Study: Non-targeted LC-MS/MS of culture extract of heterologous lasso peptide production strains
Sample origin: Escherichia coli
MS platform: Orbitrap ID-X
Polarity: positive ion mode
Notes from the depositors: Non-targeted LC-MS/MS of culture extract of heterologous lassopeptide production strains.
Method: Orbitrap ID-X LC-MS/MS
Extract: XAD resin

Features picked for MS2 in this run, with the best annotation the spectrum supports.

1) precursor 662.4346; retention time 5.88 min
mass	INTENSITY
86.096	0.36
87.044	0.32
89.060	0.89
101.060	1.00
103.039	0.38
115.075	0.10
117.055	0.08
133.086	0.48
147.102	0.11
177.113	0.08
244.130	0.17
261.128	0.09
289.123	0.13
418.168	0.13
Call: Fragment formulas: 289.123 C20H17O2+, 147.102 C7H15O3+, 103.039 C4H7O3+, 101.060 C5H9O2+, 89.060 C4H9O2+, 87.044 C4H7O2+. The ion is C30H64NO14+. Likely class: Carboxylic acids and derivatives.

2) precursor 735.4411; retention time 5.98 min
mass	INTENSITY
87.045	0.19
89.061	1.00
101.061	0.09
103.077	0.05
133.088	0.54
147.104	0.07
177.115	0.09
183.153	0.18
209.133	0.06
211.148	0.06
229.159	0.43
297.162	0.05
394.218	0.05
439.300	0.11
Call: Not annotated.

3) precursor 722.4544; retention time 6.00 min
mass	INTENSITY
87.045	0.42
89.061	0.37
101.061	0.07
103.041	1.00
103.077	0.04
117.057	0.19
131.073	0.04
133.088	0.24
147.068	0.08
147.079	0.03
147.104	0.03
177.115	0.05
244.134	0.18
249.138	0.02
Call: The ion is C32H68NO16+. Likely class: Carboxylic acids and derivatives.

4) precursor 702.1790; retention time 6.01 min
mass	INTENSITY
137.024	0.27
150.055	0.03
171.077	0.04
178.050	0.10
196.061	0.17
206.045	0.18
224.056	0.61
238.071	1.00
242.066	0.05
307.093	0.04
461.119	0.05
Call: C31H32N3O16+; most likely C31H31N3O16 as [M+H]+. No structure assigned. Likely class: Benzene and substituted derivatives.
Possible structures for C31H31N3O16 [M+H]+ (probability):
  COC(=O)C(COC(=O)C(COC(=O)C(CO)NC(=O)c1cccc(O)c1O)NC(=O)c1cccc(O)c1O)NC(=O)c1cccc(O)c1O (in silico), p=22%
  not listed, p=78%

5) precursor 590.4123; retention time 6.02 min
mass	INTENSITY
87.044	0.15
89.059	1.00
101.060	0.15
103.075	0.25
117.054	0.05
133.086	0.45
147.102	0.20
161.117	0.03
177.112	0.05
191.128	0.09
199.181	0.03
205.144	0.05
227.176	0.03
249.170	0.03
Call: C27H60NO12+; most likely C27H56O12 as [M+NH4]+. No structure assigned. Likely class: Organooxygen compounds.

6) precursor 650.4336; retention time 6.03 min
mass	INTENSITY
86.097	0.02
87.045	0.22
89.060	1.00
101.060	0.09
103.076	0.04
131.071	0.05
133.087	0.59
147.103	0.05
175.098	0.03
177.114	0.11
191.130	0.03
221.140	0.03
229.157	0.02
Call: C29H64NO14+; most likely C29H60O14 as [M+NH4]+. No structure assigned. Likely class: Organooxygen compounds.

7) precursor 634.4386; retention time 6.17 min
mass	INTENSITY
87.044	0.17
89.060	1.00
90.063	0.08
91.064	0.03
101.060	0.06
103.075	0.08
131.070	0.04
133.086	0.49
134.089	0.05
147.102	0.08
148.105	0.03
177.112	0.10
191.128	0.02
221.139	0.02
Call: Fragment formulas: 89.060 C4H9O2+, 87.044 C4H7O2+. C29H64NO13+; most likely C29H60O13 as [M+NH4]+. No structure assigned. Likely class: Organooxygen compounds.

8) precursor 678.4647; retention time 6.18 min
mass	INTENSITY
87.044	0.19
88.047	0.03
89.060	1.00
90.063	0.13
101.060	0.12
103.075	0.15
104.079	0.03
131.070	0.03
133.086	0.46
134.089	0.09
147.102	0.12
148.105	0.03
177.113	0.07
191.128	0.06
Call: C31H68NO14+; most likely C31H64O14 as [M+NH4]+. No structure assigned. Likely class: Organooxygen compounds.

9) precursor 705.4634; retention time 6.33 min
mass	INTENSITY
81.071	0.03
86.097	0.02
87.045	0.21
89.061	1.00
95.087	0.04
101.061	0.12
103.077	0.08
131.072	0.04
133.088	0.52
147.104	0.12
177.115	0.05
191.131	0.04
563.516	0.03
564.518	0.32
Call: No confident match or formula.

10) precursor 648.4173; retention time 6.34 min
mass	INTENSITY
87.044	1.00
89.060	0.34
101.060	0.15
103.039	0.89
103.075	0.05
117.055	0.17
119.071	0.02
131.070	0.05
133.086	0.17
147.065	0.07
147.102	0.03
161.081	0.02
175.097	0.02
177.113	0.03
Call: C29H62NO14+; most likely C29H58O14 as [M+NH4]+. No structure assigned. Likely class: Carboxylic acids and derivatives.
Possible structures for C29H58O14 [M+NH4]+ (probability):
  COCCOCCOCCOCCOCCOCCOCCOCCOCCOCCOCCOCC(=O)OC(C)(C)C, p=18%
  COC(=O)CCOCCOCCOCCOCCOCCOCCOCCOCCOCCOCCOCCOC(C)C, p=10%
  not listed, p=72%

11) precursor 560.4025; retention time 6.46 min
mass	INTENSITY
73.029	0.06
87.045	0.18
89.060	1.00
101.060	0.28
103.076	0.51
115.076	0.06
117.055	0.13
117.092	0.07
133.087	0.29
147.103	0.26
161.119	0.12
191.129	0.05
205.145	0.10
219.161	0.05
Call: Peaks explained: 103.076 C5H11O2+, 101.060 C5H9O2+, 89.060 C4H9O2+, 87.045 C4H7O2+. C26H58NO11+; most likely C26H54O11 as [M+NH4]+. No structure assigned. Likely class: Organooxygen compounds.

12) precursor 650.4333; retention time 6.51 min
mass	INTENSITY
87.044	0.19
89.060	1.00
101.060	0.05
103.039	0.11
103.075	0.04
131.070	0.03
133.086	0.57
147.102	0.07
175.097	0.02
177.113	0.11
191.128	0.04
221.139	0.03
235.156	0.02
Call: C29H64NO14+; most likely C29H60O14 as [M+NH4]+. No structure assigned. Likely class: Organooxygen compounds.

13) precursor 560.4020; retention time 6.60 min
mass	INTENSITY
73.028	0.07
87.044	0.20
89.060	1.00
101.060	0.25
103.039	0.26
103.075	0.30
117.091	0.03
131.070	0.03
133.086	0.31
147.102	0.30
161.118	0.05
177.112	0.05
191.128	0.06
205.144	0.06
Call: C26H58NO11+; most likely C26H54O11 as [M+NH4]+. No structure assigned. Likely class: Organooxygen compounds.

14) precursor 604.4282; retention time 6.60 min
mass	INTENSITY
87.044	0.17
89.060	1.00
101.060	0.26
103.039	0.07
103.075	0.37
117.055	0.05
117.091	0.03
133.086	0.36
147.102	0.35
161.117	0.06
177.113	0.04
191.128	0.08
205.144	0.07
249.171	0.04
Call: C28H62NO12+; most likely C28H58O12 as [M+NH4]+. No structure assigned. Likely class: Organooxygen compounds.

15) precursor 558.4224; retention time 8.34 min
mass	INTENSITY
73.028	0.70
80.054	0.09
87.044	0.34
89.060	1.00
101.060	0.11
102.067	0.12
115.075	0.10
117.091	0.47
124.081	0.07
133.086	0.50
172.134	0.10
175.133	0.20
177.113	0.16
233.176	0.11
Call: C27H60NO10+; most likely C27H56O10 as [M+NH4]+. No structure assigned.

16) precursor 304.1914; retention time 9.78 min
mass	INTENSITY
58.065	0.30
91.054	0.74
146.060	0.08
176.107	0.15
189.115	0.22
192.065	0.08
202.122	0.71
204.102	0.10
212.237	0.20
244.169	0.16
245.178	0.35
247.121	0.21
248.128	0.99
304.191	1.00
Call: The ion is C18H26NO3+.

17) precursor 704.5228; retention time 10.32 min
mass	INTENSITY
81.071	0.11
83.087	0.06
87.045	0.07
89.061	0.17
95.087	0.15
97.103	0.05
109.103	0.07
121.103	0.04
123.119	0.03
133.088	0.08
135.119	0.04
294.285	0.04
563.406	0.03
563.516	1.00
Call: The ion is C38H75NO8P+. Likely class: Glycerophospholipids.

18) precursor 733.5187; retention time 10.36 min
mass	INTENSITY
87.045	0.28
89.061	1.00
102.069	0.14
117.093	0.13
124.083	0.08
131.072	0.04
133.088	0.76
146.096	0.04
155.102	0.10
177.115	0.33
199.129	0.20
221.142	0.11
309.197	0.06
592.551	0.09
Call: No annotation.

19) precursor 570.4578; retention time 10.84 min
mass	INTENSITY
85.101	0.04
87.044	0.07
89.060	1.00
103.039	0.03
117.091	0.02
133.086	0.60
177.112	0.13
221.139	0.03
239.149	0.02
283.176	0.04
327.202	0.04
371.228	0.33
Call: Fragments: 371.228 C16H35O9+, 177.112 C8H17O4+, 89.060 C4H9O2+. C29H64NO9+; most likely C29H60O9 as [M+NH4]+. No structure assigned. Likely class: Organooxygen compounds.
Possible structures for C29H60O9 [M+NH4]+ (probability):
  CCCCCCCCCCCC(C)OCCOCCOCCOCCOCCOCCOCCOCCO, p=26%
  CCCCCCCCCCCCCOCCOCCOCCOCCOCCOCCOCCOCCO, p=14%
  CCCCCCCCCCC(CC)OCCOCCOCCOCCOCCOCCOCCOCCO (in silico), p=4%
  CCCCCCC(CCCCCC)OCCOCCOCCOCCOCCOCCOCCOCCO (in silico), p=3%
  not listed, p=53%

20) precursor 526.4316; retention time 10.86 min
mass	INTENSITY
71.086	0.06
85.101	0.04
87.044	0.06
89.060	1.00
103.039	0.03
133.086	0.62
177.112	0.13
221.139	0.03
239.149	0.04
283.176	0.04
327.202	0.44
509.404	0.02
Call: C27H60NO8+; most likely C27H56O8 as [M+NH4]+. No structure assigned. Likely class: Organooxygen compounds.
Possible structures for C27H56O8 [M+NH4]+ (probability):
  CCCCCCCCCCCCCOCCOCCOCCOCCOCCOCCOCCO, p=19%
  CCCCCCCCCCCC(C)OCCOCCOCCOCCOCCOCCOCCO (in silico), p=10%
  not listed, p=71%

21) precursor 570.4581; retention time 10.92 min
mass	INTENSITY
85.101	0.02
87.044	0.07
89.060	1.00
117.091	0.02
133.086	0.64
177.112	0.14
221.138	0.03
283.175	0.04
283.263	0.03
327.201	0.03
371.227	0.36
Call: C29H64NO9+; most likely C29H60O9 as [M+NH4]+. No structure assigned. Likely class: Organooxygen compounds.
Possible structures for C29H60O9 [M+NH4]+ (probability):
  CCCCCCCCCCCC(C)OCCOCCOCCOCCOCCOCCOCCOCCO, p=26%
  CCCCCCCCCCCCCOCCOCCOCCOCCOCCOCCOCCOCCO, p=14%
  CCCCCCCCCCC(CC)OCCOCCOCCOCCOCCOCCOCCOCCO (in silico), p=4%
  CCCCCCC(CCCCCC)OCCOCCOCCOCCOCCOCCOCCOCCO (in silico), p=3%
  not listed, p=53%

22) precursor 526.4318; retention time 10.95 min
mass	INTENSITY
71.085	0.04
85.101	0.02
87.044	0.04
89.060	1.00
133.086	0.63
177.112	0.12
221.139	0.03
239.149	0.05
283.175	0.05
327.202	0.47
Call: C27H60NO8+; most likely C27H56O8 as [M+NH4]+. No structure assigned. Likely class: Organooxygen compounds.
Possible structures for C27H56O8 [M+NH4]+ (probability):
  CCCCCCCCCCCCCOCCOCCOCCOCCOCCOCCOCCO, p=19%
  CCCCCCCCCCCC(C)OCCOCCOCCOCCOCCOCCOCCO (in silico), p=10%
  not listed, p=71%

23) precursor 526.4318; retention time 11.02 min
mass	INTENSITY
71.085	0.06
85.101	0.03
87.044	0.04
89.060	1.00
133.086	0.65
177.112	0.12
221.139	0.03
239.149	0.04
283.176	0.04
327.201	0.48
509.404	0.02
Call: Fragment formulas: 327.201 C14H31O8+, 71.085 C5H11+. C27H60NO8+; most likely C27H56O8 as [M+NH4]+. No structure assigned. Likely class: Organooxygen compounds.
Possible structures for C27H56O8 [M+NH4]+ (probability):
  CCCCCCCCCCCCCOCCOCCOCCOCCOCCOCCOCCO, p=19%
  CCCCCCCCCCCC(C)OCCOCCOCCOCCOCCOCCOCCO (in silico), p=10%
  not listed, p=71%

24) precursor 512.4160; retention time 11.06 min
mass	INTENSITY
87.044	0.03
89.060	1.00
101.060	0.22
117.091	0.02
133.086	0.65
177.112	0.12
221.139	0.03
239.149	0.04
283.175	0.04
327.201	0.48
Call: C26H58NO8+; most likely C26H54O8 as [M+NH4]+. No structure assigned. Likely class: Organooxygen compounds.
Possible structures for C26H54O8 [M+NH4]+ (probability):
  Dodecylheptaglycol, CCCCCCCCCCCCOCCOCCOCCOCCOCCOCCOCCO, p=30%
  CCCCCCCCCCC(C)OCCOCCOCCOCCOCCOCCOCCO (in silico), p=5%
  not listed, p=65%

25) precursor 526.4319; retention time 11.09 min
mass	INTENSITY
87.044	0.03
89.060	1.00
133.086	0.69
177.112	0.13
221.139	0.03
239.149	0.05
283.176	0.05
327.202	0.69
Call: C27H60NO8+; most likely C27H56O8 as [M+NH4]+. No structure assigned. Likely class: Organooxygen compounds.
Possible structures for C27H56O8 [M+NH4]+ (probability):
  CCCCCCCCCCCCCOCCOCCOCCOCCOCCOCCOCCO, p=19%
  CCCCCCCCCCCC(C)OCCOCCOCCOCCOCCOCCOCCO (in silico), p=10%
  not listed, p=71%

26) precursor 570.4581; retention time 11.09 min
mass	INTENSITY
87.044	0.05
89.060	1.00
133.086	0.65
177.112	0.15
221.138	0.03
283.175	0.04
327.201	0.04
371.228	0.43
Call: C29H64NO9+; most likely C29H60O9 as [M+NH4]+. No structure assigned. Likely class: Organooxygen compounds.
Possible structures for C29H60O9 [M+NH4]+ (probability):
  CCCCCCCCCCCC(C)OCCOCCOCCOCCOCCOCCOCCOCCO, p=26%
  CCCCCCCCCCCCCOCCOCCOCCOCCOCCOCCOCCOCCO, p=14%
  CCCCCCCCCCC(CC)OCCOCCOCCOCCOCCOCCOCCOCCO (in silico), p=4%
  CCCCCCC(CCCCCC)OCCOCCOCCOCCOCCOCCOCCOCCO (in silico), p=3%
  not listed, p=53%

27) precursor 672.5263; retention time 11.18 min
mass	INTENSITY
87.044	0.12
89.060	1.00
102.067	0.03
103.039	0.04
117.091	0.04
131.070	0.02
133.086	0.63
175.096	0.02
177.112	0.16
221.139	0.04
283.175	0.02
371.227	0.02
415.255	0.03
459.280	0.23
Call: Assigned ions: 459.280 C20H43O11+, 221.139 C10H21O5+, 177.112 C8H17O4+, 89.060 C4H9O2+, 87.044 C4H7O2+. C34H74NO11+; most likely C34H70O11 as [M+NH4]+. No structure assigned. Likely class: Organooxygen compounds.
Possible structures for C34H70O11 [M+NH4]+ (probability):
  CCCCCCCCCCCCCCOCCOCCOCCOCCOCCOCCOCCOCCOCCOCCO, p=28%
  CCCCCCCCCCCCC(C)OCCOCCOCCOCCOCCOCCOCCOCCOCCOCCO (in silico), p=5%
  not listed, p=67%

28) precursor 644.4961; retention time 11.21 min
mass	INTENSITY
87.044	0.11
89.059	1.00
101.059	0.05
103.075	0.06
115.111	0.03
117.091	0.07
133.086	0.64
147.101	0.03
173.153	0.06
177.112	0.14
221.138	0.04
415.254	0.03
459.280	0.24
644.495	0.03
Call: Fragments: 459.280 C20H43O11+, 177.112 C8H17O4+, 173.153 C10H21O2+, 117.091 C6H13O2+, 89.059 C4H9O2+, 87.044 C4H7O2+. C32H70NO11+; most likely C32H66O11 as [M+NH4]+. No structure assigned. Likely class: Organooxygen compounds.
Possible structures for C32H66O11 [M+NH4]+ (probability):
  CCCCCCCCCCCCOCCOCCOCCOCCOCCOCCOCCOCCOCCOCCO, p=37%
  CC(C)CC(C)CC(CC(C)C)OCCOCCOCCOCCOCCOCCOCCOCCOCCOCCO, p=6%
  CCCCCCCCCCC(C)OCCOCCOCCOCCOCCOCCOCCOCCOCCOCCO (in silico), p=4%
  not listed, p=53%

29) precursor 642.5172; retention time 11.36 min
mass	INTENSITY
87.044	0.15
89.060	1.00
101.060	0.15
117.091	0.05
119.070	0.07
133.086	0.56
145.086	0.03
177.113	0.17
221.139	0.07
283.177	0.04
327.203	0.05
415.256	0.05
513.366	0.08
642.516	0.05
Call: C33H72NO10+; most likely C33H68O10 as [M+NH4]+. No structure assigned.

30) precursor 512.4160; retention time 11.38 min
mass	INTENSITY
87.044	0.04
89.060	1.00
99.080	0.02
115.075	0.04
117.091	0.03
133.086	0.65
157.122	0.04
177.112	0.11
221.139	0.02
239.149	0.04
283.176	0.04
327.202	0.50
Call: C26H58NO8+; most likely C26H54O8 as [M+NH4]+. No structure assigned. Likely class: Organooxygen compounds.
Possible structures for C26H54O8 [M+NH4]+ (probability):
  Dodecylheptaglycol, CCCCCCCCCCCCOCCOCCOCCOCCOCCOCCOCCO, p=30%
  CCCCCCCCCCC(C)OCCOCCOCCOCCOCCOCCOCCO (in silico), p=5%
  not listed, p=65%

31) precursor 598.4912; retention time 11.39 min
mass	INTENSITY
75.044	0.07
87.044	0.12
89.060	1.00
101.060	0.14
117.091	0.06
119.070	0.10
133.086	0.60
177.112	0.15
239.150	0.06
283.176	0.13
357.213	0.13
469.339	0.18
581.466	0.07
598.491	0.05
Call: Peaks explained: 469.339 C23H49O9+, 101.060 C5H9O2+. C31H68NO9+; most likely C31H64O9 as [M+NH4]+. No structure assigned. Likely class: Glycerolipids.

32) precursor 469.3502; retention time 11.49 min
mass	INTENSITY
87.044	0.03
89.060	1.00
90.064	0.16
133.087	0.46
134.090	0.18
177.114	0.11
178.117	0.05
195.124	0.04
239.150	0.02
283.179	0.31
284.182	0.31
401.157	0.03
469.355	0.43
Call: Unassigned.

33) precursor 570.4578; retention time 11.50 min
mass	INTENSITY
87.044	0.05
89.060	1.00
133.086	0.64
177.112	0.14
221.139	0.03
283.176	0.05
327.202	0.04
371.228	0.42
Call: Fragment formulas: 371.228 C16H35O9+, 177.112 C8H17O4+, 89.060 C4H9O2+. C29H64NO9+; most likely C29H60O9 as [M+NH4]+. No structure assigned. Likely class: Organooxygen compounds.
Possible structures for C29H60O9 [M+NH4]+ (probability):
  CCCCCCCCCCCC(C)OCCOCCOCCOCCOCCOCCOCCOCCO, p=26%
  CCCCCCCCCCCCCOCCOCCOCCOCCOCCOCCOCCOCCO, p=14%
  CCCCCCCCCCC(CC)OCCOCCOCCOCCOCCOCCOCCOCCO (in silico), p=4%
  CCCCCCC(CCCCCC)OCCOCCOCCOCCOCCOCCOCCOCCO (in silico), p=3%
  not listed, p=53%
